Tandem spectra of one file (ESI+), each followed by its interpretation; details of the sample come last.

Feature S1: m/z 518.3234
86.0988 6
104.1074 17 C5H14NO+
107.0891 7
109.1016 5 C8H13+
184.0714 100 C5H15NO4P+
185.0730 5
202.1218 4
203.1076 4
207.1334 4
500.3215 6
515.2615 5
516.3084 9
516.3792 19
518.3179 27 C26H49NO7P+ (precursor)
Identity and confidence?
Lipid: LPC 18:3 (C26H48NO7P, [M+H]+). RT = 390 s

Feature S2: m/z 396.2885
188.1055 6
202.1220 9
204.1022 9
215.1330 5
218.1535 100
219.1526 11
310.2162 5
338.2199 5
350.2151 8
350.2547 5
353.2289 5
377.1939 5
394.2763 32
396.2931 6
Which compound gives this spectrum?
No confident match or formula. RT = 392 s

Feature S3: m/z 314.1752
174.0908 59 C11H12NO+
175.0960 5
188.1056 16 C12H14NO+
200.1065 15 C13H14NO+
201.1147 7
202.1218 100
203.1259 20
214.1243 14
228.1374 42 C15H18NO+
243.1597 8
244.1676 5 C16H22NO+
281.1420 7
296.1619 9 C19H22NO2+
314.1775 7
What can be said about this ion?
Composition C19H24NO3+; not identified further. RT = 398 s

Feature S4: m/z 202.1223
131.0757 6
144.0800 6 C10H10N+
145.0887 20
146.0970 14 C10H12N+
159.0669 5
173.0838 9
174.0903 100 C11H12NO+
202.1226 23
Best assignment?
Composition C13H16NO+; not identified further. RT = 403 s

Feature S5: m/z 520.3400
86.0959 3
104.1066 20 C5H14NO+
124.9996 7 C2H6O4P+
184.0728 100 C5H15NO4P+
185.0756 7
258.1101 3
337.2727 3
502.3278 4 C26H49NO6P+
503.3325 1
520.3398 22 C26H51NO7P+ (precursor)
What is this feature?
Fragments are those of a lysophosphatidylcholine. Mass fits LPC 18:2, C26H50NO7P, as [M+H]+. RT = 407 s

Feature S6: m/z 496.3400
86.0965 3
104.1064 22 C5H14NO+
105.1089 1
124.9991 7 C2H6O4P+
184.0728 100 C5H15NO4P+
185.0764 6
186.0778 1
202.1234 2
258.1078 3
313.2751 4
314.2770 1
478.3298 4
479.3316 1
496.3400 19 C24H51NO7P+ (precursor)
Annotation?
Lipid: LPC 16:0 (C24H50NO7P, [M+H]+). RT = 420 s

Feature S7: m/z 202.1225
145.0875 12
146.0968 7 C10H12N+
155.0839 7 C12H11+
159.0668 10
160.0762 7 C10H10NO+
170.1091 12
173.0849 7
174.0906 100 C11H12NO+
175.0933 15
185.1268 5
200.2391 7
202.1225 20
Best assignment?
Composition C13H16NO+; not identified further. RT = 426 s

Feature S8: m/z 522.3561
86.0949 1
104.1067 19 C5H14NO+
124.9971 5
184.0731 100 C5H15NO4P+
185.0766 8
232.1349 1
258.1074 2
339.2869 4
342.2453 2
445.2728 2
504.3459 5 C26H51NO6P+
505.3444 2
520.3069 2
522.3557 27 C26H53NO7P+ (precursor)
Best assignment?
Fragments are those of a lysophosphatidylcholine. Mass fits LPC 18:1, C26H52NO7P, as [M+H]+. RT = 429 s

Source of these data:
Source given for the study: food metagenome
MS platform: maXis
Preparation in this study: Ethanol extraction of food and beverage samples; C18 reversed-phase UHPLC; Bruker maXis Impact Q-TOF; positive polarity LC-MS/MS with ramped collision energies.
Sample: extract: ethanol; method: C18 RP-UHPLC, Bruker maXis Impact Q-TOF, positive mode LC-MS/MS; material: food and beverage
Project: Global Foodomics dataset 3500
Accession: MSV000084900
